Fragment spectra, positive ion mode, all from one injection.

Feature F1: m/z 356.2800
1. 55.0547 (26.5) (C4H7+)
2. 57.0704 (33.3) (C4H9+)
3. 67.0546 (58.2) (C5H7+)
4. 69.0702 (43.4) (C5H9+)
5. 71.0495 (23.9) (C4H7O+)
6. 71.0859 (27.9) (C5H11+)
7. 79.0544 (26.6) (C6H7+)
8. 81.0701 (100.0) (C6H9+)
9. 83.0857 (46.4) (C6H11+)
10. 85.0650 (24.0) (C5H9O+)
11. 93.0699 (52.9) (C7H9+)
12. 95.0856 (90.7) (C7H11+)
13. 97.0648 (23.0) (C6H9O+)
14. 97.1013 (40.0) (C7H13+)
15. 99.0805 (24.8) (C6H11O+)
16. 107.0855 (47.2) (C8H11+)
17. 109.0650 (21.0) (C7H9O+)
18. 109.1013 (64.1) (C8H13+)
19. 121.1013 (67.3) (C9H13+)
20. 123.1170 (29.5) (C9H15+)
21. 125.0963 (25.9) (C8H13O+)
22. 135.1170 (48.1) (C10H15+)
23. 139.1117 (23.4)
24. 149.1326 (26.8) (C11H17+)
25. 153.1276 (22.5)
26. 156.9898 (39.2)
27. 303.2320 (21.0)
28. 321.2432 (67.2)
Interpretation: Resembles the [M+NH4]+ spectrum of 14-hydroxy-14-(hydroxymethyl)-5,9-dimethyltetracyclo[11.2.1.0,.0,]hexadecane-5-carboxylic acid (CC1(C(=O)O)CCCC2(C)C3CCC4CC3(CCC12)CC4(O)CO, m/z 354.2639); the precursor differs by +H2. Likely C20H34O4, observed as [M+NH4]+. The link is tentative. RT 4.1 min.

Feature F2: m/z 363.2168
1. 55.0548 (36.9) (C4H7+)
2. 67.0546 (48.7) (C5H7+)
3. 79.0544 (43.4) (C6H7+)
4. 81.0701 (53.2) (C6H9+)
5. 83.0857 (62.3) (C6H11+)
6. 85.0649 (37.6) (C5H9O+)
7. 93.0699 (54.9) (C7H9+)
8. 95.0856 (66.4) (C7H11+)
9. 97.1012 (42.7) (C7H13+)
10. 99.0442 (30.7) (C5H7O2+)
11. 99.0804 (36.7) (C6H11O+)
12. 107.0856 (53.4) (C8H11+)
13. 109.1013 (51.5) (C8H13+)
14. 119.0856 (35.0) (C9H11+)
15. 121.0648 (36.7) (C8H9O+)
16. 121.1013 (40.6) (C9H13+)
17. 125.0961 (73.5) (C8H13O+)
18. 133.1013 (30.4) (C10H13+)
19. 149.0600 (51.4) (C9H9O2+)
20. 159.1018 (34.8) (C8H15O3+)
21. 165.0912 (37.9) (C10H13O2+)
22. 173.1174 (40.4) (C9H17O3+)
23. 189.1123 (44.4) (C9H17O4+)
24. 193.1224 (55.3) (C12H17O2+)
25. 227.1275 (31.5) (C12H19O4+)
26. 291.1949 (72.6) (C18H27O3+)
27. 329.1972 (63.0)
28. 363.2154 (100.0) (precursor)
Interpretation: The ion is C21H31O5+. Estimated probability 0.99. RT 3.2 min.

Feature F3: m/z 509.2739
1. 69.9863 (5.7)
2. 84.0809 (8.5) (C5H10N+)
3. 112.1122 (88.0) (C7H14N+)
4. 129.1386 (100.0) (C7H17N2+)
5. 139.0396 (10.1) (C7H7O3+)
6. 151.0388 (40.1) (C8H7O3+)
7. 155.1196 (8.2)
8. 189.0080 (7.1)
9. 223.0943 (14.6) (C10H13N3O3+•)
10. 307.0591 (9.5)
11. 309.1304 (14.9) (C14H19N3O5+•)
12. 317.1026 (10.3) (C15H15N3O5+•)
13. 320.9587 (7.6)
14. 364.1181 (41.2) (C21H18NO5+)
15. 492.2502 (8.4) (C28H34N3O5+)
16. 509.2766 (83.2) (precursor)
Interpretation: C28H37N4O5+; most likely C28H36N4O5 as [M+H]+. No structure assigned. Estimated probability 0.93. RT 1.4 min.

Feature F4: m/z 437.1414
1. 69.0340 (2.9)
2. 70.0654 (3.2)
3. 85.0286 (7.4) (C4H5O2+)
4. 95.0494 (2.4)
5. 112.0871 (9.3)
6. 123.0441 (2.8)
7. 127.0390 (2.1)
8. 137.0600 (88.5) (C8H9O2+)
9. 138.0633 (7.9)
10. 139.0392 (100.0) (C7H7O3+)
11. 140.0426 (3.5)
12. 140.0683 (5.7)
13. 147.0444 (12.2) (C9H7O2+)
14. 151.0394 (6.2) (C8H7O3+)
15. 152.0433 (2.1)
16. 161.0599 (2.7)
17. 167.0702 (10.5) (C9H11O3+)
18. 177.0545 (2.1)
19. 179.0704 (20.9) (C10H11O3+)
20. 181.0496 (13.2) (C9H9O4+)
21. 209.0807 (3.4)
22. 221.0818 (2.5)
23. 249.1126 (2.1)
24. 280.1302 (8.7)
25. 303.0875 (2.8)
26. 304.0890 (2.9)
27. 305.1016 (22.3) (C16H17O6+)
28. 306.1055 (2.5)
Interpretation: C21H25O10+; most likely C21H24O10 as [M+H]+. No structure assigned. Class: Flavonoids. Estimated probability 0.97. RT 1.8 min.

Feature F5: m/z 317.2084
1. 55.0548 (0.6) (C4H7+)
2. 57.0704 (0.5) (C4H9+)
3. 67.0546 (0.6) (C5H7+)
4. 69.0702 (0.8) (C5H9+)
5. 81.0700 (1.0) (C6H9+)
6. 83.0492 (0.5) (C5H7O+)
7. 83.0857 (0.7) (C6H11+)
8. 93.0699 (0.5) (C7H9+)
9. 95.0856 (1.9) (C7H11+)
10. 97.1013 (0.8) (C7H13+)
11. 105.0335 (2.6) (C7H5O+)
12. 106.0369 (1.5)
13. 109.1013 (1.1) (C8H13+)
14. 113.0597 (2.6) (C6H9O2+)
15. 149.0598 (11.5) (C9H9O2+)
16. 150.0632 (11.5)
17. 151.0652 (1.2)
18. 155.0704 (4.2) (C8H11O3+)
19. 239.2383 (0.7)
20. 317.2086 (100.0) (precursor)
Interpretation: The ion is C18H30NaO3+. This ion alone may not settle the call. Estimated probability 0.90. RT 4.2 min.

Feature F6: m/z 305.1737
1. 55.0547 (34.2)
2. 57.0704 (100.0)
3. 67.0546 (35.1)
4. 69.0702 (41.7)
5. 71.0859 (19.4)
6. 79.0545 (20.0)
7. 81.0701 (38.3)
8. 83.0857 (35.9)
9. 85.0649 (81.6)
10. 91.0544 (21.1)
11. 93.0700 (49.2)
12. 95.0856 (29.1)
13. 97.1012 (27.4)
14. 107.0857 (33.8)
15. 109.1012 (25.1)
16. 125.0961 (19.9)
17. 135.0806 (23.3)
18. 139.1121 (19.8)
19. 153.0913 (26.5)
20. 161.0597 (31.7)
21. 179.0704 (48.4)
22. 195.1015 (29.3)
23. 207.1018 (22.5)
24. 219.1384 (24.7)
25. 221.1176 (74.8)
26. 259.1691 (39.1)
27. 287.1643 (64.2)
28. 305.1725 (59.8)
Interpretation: Unassigned. RT 3.6 min.

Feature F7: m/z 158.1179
1. 55.0548 (17.2) (C4H7+)
2. 55.9350 (20.5)
3. 56.0501 (25.2) (C3H6N+)
4. 56.9654 (7.1)
5. 69.0703 (8.2) (C5H9+)
6. 70.0655 (7.7) (C4H8N+)
7. 73.0288 (9.2) (C3H5O2+)
8. 81.0702 (13.8) (C6H9+)
9. 95.0857 (100.0) (C7H11+)
10. 96.0890 (8.6)
11. 97.0077 (16.0)
12. 97.0650 (21.0) (C6H9O+)
13. 97.1013 (48.8) (C7H13+)
14. 99.0442 (7.5) (C5H7O2+)
15. 106.9921 (16.1)
16. 111.0806 (11.0) (C7H11O+)
17. 112.1122 (11.6) (C7H14N+)
18. 122.0966 (13.0) (C8H12N+)
19. 123.0806 (17.8) (C8H11O+)
20. 125.0028 (42.1)
21. 128.9509 (22.7)
22. 135.9456 (12.3)
23. 139.0755 (6.7)
24. 140.1072 (80.1) (C8H14NO+)
25. 141.1107 (8.4)
26. 146.9615 (14.2)
27. 153.9562 (8.1)
28. 158.1178 (28.7) (precursor)
Interpretation: The ion is C8H16NO2+. Estimated probability 0.99. RT 1.5 min.

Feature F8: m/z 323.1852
1. 67.0546 (26.2) (C5H7+)
2. 71.0495 (21.6) (C4H7O+)
3. 79.0545 (21.1) (C6H7+)
4. 81.0701 (33.9) (C6H9+)
5. 83.0494 (37.2) (C5H7O+)
6. 85.0650 (21.7) (C5H9O+)
7. 93.0700 (32.7) (C7H9+)
8. 95.0493 (31.2) (C6H7O+)
9. 95.0856 (37.7) (C7H11+)
10. 97.0651 (25.3) (C6H9O+)
11. 97.1013 (23.0) (C7H13+)
12. 99.0441 (40.7) (C5H7O2+)
13. 99.0805 (32.3) (C6H11O+)
14. 107.0856 (43.0) (C8H11+)
15. 109.0649 (36.6) (C7H9O+)
16. 111.0806 (23.5) (C7H11O+)
17. 121.1013 (21.5) (C9H13+)
18. 123.0807 (30.0) (C8H11O+)
19. 125.0963 (41.5) (C8H13O+)
20. 135.0804 (34.7) (C9H11O+)
21. 149.0966 (24.2) (C10H13O+)
22. 153.0911 (30.4) (C9H13O2+)
23. 161.0961 (21.9) (C11H13O+)
24. 165.0912 (23.7) (C10H13O2+)
25. 167.0703 (28.7) (C9H11O3+)
26. 287.1641 (43.6) (C18H23O3+)
27. 305.1739 (49.3) (C18H25O4+)
28. 323.1835 (100.0) (precursor)
Interpretation: The ion is C18H27O5+. Estimated probability 0.96. RT 3.0 min.

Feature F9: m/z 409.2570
1. 55.0548 (2.3) (C4H7+)
2. 57.0704 (2.7) (C4H9+)
3. 67.0546 (2.2) (C5H7+)
4. 69.0702 (6.3) (C5H9+)
5. 71.0495 (2.2) (C4H7O+)
6. 71.0859 (2.2) (C5H11+)
7. 81.0701 (4.2) (C6H9+)
8. 83.0857 (4.5) (C6H11+)
9. 89.0598 (11.5)
10. 93.0700 (2.8) (C7H9+)
11. 95.0855 (4.9) (C7H11+)
12. 97.1013 (4.8) (C7H13+)
13. 99.0442 (4.4) (C5H7O2+)
14. 99.0806 (2.5) (C6H11O+)
15. 107.0854 (2.6) (C8H11+)
16. 109.0650 (2.3) (C7H9O+)
17. 109.1012 (3.6) (C8H13+)
18. 111.1170 (3.9) (C8H15+)
19. 121.1012 (2.2) (C9H13+)
20. 123.0803 (2.7) (C8H11O+)
21. 125.0964 (2.9) (C8H13O+)
22. 133.0860 (5.3)
23. 195.1229 (7.7) (C8H19O5+)
24. 256.2271 (4.3)
25. 261.1094 (2.1)
26. 269.1355 (5.6) (C12H22NaO5+)
27. 375.3109 (4.3)
28. 409.2570 (100.0) (precursor)
Interpretation: C21H38NaO6+; most likely C21H38O6 as [M+Na]+. No structure assigned. This ion alone may not settle the call. Estimated probability 0.91. RT 3.5 min.

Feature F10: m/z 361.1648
1. 59.0497 (25.1) (C3H7O+)
2. 93.0700 (19.1) (C7H9+)
3. 95.0492 (25.8) (C6H7O+)
4. 95.0856 (20.2) (C7H11+)
5. 99.0442 (32.0) (C5H7O2+)
6. 107.0492 (21.9) (C7H7O+)
7. 107.0857 (24.2) (C8H11+)
8. 109.0648 (21.1) (C7H9O+)
9. 121.0650 (21.7) (C8H9O+)
10. 123.0805 (22.6) (C8H11O+)
11. 125.0599 (25.3) (C7H9O2+)
12. 125.0962 (35.5) (C8H13O+)
13. 137.0599 (30.4) (C8H9O2+)
14. 143.1068 (29.4) (C8H15O2+)
15. 151.0757 (35.8) (C9H11O2+)
16. 153.0913 (18.6) (C9H13O2+)
17. 161.0599 (30.5) (C10H9O2+)
18. 161.0962 (18.9) (C11H13O+)
19. 163.0756 (73.7) (C10H11O2+)
20. 165.0913 (25.6) (C10H13O2+)
21. 167.0705 (74.9) (C9H11O3+)
22. 181.0499 (95.9) (C9H9O4+)
23. 181.0861 (100.0) (C10H13O3+)
24. 189.0912 (85.4) (C12H13O2+)
25. 193.0860 (22.8) (C11H13O3+)
26. 207.1015 (19.6) (C12H15O3+)
27. 285.1114 (26.2) (C17H17O4+)
28. 309.1693 (21.4)
Interpretation: The ion is C20H25O6+. Estimated probability 1.00. RT 2.1 min.

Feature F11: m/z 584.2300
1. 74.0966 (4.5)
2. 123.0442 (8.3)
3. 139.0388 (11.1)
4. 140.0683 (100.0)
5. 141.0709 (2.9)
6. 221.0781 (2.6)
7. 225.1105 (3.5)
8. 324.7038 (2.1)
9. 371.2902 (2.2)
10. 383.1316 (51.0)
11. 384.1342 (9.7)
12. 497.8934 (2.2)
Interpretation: No confident match or formula. RT 1.3 min.

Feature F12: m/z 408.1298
1. 69.0338 (7.7) (C4H5O+)
2. 71.0494 (3.2)
3. 78.0338 (2.4)
4. 81.0337 (13.4) (C5H5O+)
5. 85.0285 (9.7) (C4H5O2+)
6. 97.0285 (7.2) (C5H5O2+)
7. 99.0442 (5.3) (C5H7O2+)
8. 106.0288 (61.8) (C6H4NO+)
9. 107.0323 (2.9)
10. 109.0285 (23.1) (C6H5O2+)
11. 124.0395 (100.0) (C6H6NO2+)
12. 125.0429 (5.0)
13. 127.0392 (11.7) (C6H7O3+)
14. 133.1012 (4.6) (C10H13+)
15. 139.0390 (3.2)
16. 151.0389 (2.7)
17. 151.1116 (2.4)
18. 166.0498 (2.6)
19. 167.0704 (4.7) (C9H11O3+)
20. 193.1226 (4.5) (C12H17O2+)
21. 211.1329 (7.4)
22. 249.1120 (4.8) (C14H17O4+)
23. 250.0710 (35.0) (C12H12NO5+)
24. 251.0743 (6.1)
25. 268.0815 (23.3) (C12H14NO6+)
26. 269.0838 (3.2)
27. 349.1844 (9.2)
28. 408.1298 (3.8) (precursor)
Interpretation: C19H22NO9+; most likely C19H21NO9 as [M+H]+. No structure assigned. Class: Organooxygen compounds. Estimated probability 0.97. RT 1.8 min.
Possible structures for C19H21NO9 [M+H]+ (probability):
- COc1cc(O)ccc1OC1OC(COC(=O)c2cccnc2)C(O)C(O)C1O (in silico): 0.10
- COc1cc(OC2OC(COC(=O)c3cccnc3)C(O)C(O)C2O)ccc1O (in silico): 0.04
- something else: 0.86

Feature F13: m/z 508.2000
1. 85.0285 (4.6) (C4H5O2+)
2. 97.0283 (2.2)
3. 103.0392 (3.9)
4. 123.0441 (4.0)
5. 125.0595 (2.1)
6. 127.0394 (8.0) (C6H7O3+)
7. 145.0501 (4.6) (C6H9O4+)
8. 153.0547 (5.5) (C8H9O3+)
9. 167.0705 (100.0) (C9H11O3+)
10. 168.0740 (9.7)
11. 181.0497 (4.9) (C9H9O4+)
12. 185.0812 (19.2) (C9H13O4+)
13. 209.0815 (2.3)
14. 251.1261 (11.0)
15. 447.3475 (2.2)
Interpretation: C21H34NO13+; most likely C21H30O13 as [M+NH4]+. No structure assigned. Estimated probability 0.90. RT 1.6 min.

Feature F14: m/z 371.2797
1. 55.0547 (29.3) (C4H7+)
2. 57.0340 (18.3) (C3H5O+)
3. 57.0704 (18.7) (C4H9+)
4. 67.0546 (67.9) (C5H7+)
5. 69.0702 (42.6) (C5H9+)
6. 71.0859 (35.6) (C5H11+)
7. 79.0545 (24.1) (C6H7+)
8. 81.0701 (98.9) (C6H9+)
9. 83.0857 (45.1) (C6H11+)
10. 85.1013 (25.4) (C6H13+)
11. 93.0700 (47.4) (C7H9+)
12. 95.0856 (100.0) (C7H11+)
13. 97.1012 (26.7) (C7H13+)
14. 99.0805 (37.6) (C6H11O+)
15. 105.0699 (18.9) (C8H9+)
16. 107.0856 (42.8) (C8H11+)
17. 109.1012 (57.6) (C8H13+)
18. 113.0961 (27.7) (C7H13O+)
19. 119.0856 (25.0) (C9H11+)
20. 121.1013 (36.2) (C9H13+)
21. 123.1169 (24.1) (C9H15+)
22. 125.0962 (26.5) (C8H13O+)
23. 133.1013 (31.2) (C10H13+)
24. 135.1169 (25.2) (C10H15+)
25. 147.1169 (30.1) (C11H15+)
26. 163.0754 (22.9) (C10H11O2+)
27. 279.2314 (42.1) (C18H31O2+)
28. 371.2786 (51.6) (precursor)
Interpretation: The ion is C21H39O5+. Estimated probability 0.99. RT 3.4 min.

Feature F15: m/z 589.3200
1. 55.0547 (15.7) (C4H7+)
2. 59.0496 (17.2) (C3H7O+)
3. 67.0546 (15.2) (C5H7+)
4. 79.0544 (11.5) (C6H7+)
5. 81.0701 (13.7) (C6H9+)
6. 83.0857 (33.1) (C6H11+)
7. 93.0700 (14.4) (C7H9+)
8. 95.0856 (15.1) (C7H11+)
9. 97.1013 (47.9) (C7H13+)
10. 107.0856 (21.6) (C8H11+)
11. 109.1013 (15.4) (C8H13+)
12. 111.0805 (18.4) (C7H11O+)
13. 123.0805 (19.7) (C8H11O+)
14. 125.0962 (74.5) (C8H13O+)
15. 143.1067 (11.1) (C8H15O2+)
16. 153.0911 (17.6) (C9H13O2+)
17. 171.1022 (13.6) (C9H15O3+)
18. 175.0970 (17.6) (C8H15O4+)
19. 189.1122 (59.1) (C9H17O4+)
20. 213.1123 (29.1) (C11H17O4+)
21. 227.1280 (100.0) (C12H19O4+)
22. 245.1382 (39.5) (C12H21O5+)
23. 275.2004 (11.9) (C18H27O2+)
24. 293.2107 (17.6) (C18H29O3+)
25. 383.2067 (17.2) (C20H31O7+)
26. 397.2226 (13.3) (C21H33O7+)
27. 399.2380 (11.9) (C21H35O7+)
28. 401.2173 (21.8) (C20H33O8+)
Interpretation: The ion is C29H49O12+. This ion alone may not settle the call. Estimated probability 0.91. RT 3.5 min.

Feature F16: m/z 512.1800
1. 53.9608 (4.6)
2. 90.9767 (9.6)
3. 106.0290 (11.5) (C6H4NO+)
4. 124.0394 (47.8) (C6H6NO2+)
5. 149.0600 (25.0) (C9H9O2+)
6. 159.0444 (6.6) (C10H7O2+)
7. 167.0702 (100.0) (C9H11O3+)
8. 168.0737 (23.5)
9. 177.0548 (93.3) (C10H9O3+)
10. 178.0600 (9.4)
11. 183.0025 (6.6)
12. 200.1002 (6.8)
13. 209.0806 (62.8) (C11H13O4+)
14. 225.1102 (7.9)
15. 227.0913 (67.0) (C11H15O5+)
16. 268.0802 (43.3) (C12H14NO6+)
17. 269.2730 (6.8)
18. 283.1522 (9.8)
19. 293.7054 (7.0)
20. 311.1468 (7.4)
21. 405.1172 (6.3) (C20H21O9+)
Interpretation: C23H30NO12+; most likely C23H29NO12 as [M+H]+. No structure assigned. Estimated probability 0.96. RT 1.3 min.

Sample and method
Species: Homo sapiens
Instrument: Q Exactive
Time: day 2
Material: oral cavity swab
Extract: ethanol-water (9:1)
Method: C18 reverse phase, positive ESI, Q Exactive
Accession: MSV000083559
